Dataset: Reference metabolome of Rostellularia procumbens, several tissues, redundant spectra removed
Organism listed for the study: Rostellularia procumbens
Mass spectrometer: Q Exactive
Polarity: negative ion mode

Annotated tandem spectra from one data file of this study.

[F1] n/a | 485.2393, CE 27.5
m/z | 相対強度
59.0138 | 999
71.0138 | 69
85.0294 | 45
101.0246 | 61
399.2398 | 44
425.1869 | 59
Best ion formula, uncertain: C24H37O10-.

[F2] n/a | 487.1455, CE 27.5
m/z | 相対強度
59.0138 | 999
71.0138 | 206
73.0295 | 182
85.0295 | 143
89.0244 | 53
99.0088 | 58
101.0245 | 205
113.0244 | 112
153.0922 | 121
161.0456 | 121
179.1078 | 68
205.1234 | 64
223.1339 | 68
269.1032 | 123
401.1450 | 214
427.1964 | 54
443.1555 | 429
Assigned ions: 443.1555 C20H27O11-, 59.0138 C2H3O2-. Best ion formula, uncertain: C21H27O13-.

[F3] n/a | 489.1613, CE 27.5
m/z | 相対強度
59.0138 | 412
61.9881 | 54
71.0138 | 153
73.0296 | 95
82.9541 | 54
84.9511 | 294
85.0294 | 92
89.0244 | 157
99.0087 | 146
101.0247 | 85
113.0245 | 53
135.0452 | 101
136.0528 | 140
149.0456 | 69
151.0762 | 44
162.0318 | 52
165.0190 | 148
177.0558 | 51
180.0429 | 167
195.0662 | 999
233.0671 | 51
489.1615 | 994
Ion formula C21H29O13-; adduct and structure open. Class: Organooxygen compounds.

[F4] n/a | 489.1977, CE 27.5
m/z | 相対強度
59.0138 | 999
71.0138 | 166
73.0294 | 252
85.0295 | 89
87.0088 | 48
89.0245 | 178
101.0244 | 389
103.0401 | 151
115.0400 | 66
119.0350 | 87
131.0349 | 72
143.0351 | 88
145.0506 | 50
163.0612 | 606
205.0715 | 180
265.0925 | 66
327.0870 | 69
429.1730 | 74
Ion formula C22H33O12-; adduct and structure open. Class: Organooxygen compounds.

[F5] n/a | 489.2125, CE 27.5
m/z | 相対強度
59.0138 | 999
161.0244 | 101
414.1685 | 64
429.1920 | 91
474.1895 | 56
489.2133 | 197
Ion C26H33O9-, likely [M-H]- of C26H34O9; structure open.

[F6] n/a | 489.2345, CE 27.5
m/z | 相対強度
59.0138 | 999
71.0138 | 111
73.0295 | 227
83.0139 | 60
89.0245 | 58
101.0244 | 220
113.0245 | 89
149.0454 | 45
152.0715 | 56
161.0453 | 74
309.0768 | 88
Fragment formulas: 73.0295 C3H5O2-, 59.0138 C2H3O2-. Ion formula C23H37O11-; adduct and structure open.

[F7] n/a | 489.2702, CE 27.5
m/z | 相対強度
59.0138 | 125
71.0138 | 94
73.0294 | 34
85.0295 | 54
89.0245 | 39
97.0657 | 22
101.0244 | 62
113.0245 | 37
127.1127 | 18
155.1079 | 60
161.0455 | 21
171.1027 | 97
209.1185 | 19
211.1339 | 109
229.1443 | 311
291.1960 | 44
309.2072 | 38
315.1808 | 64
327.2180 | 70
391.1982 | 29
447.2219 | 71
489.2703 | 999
Ion C24H41O10-, likely [M-H]- of C24H42O10; structure open. Class: Fatty Acyls.
Candidates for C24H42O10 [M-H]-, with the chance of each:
- CCC=CCC(O)C(C=CC(O)CCCCCCCC(=O)O)OC1OC(CO)C(O)C(O)C1O (in silico) (13%)
- none of these (87%)

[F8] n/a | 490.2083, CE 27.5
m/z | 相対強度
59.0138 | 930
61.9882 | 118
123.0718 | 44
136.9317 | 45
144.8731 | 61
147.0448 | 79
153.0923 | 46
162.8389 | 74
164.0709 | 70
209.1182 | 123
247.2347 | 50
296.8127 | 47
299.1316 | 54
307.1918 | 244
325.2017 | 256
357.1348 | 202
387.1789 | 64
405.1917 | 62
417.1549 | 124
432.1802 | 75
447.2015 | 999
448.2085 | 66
Unknown.
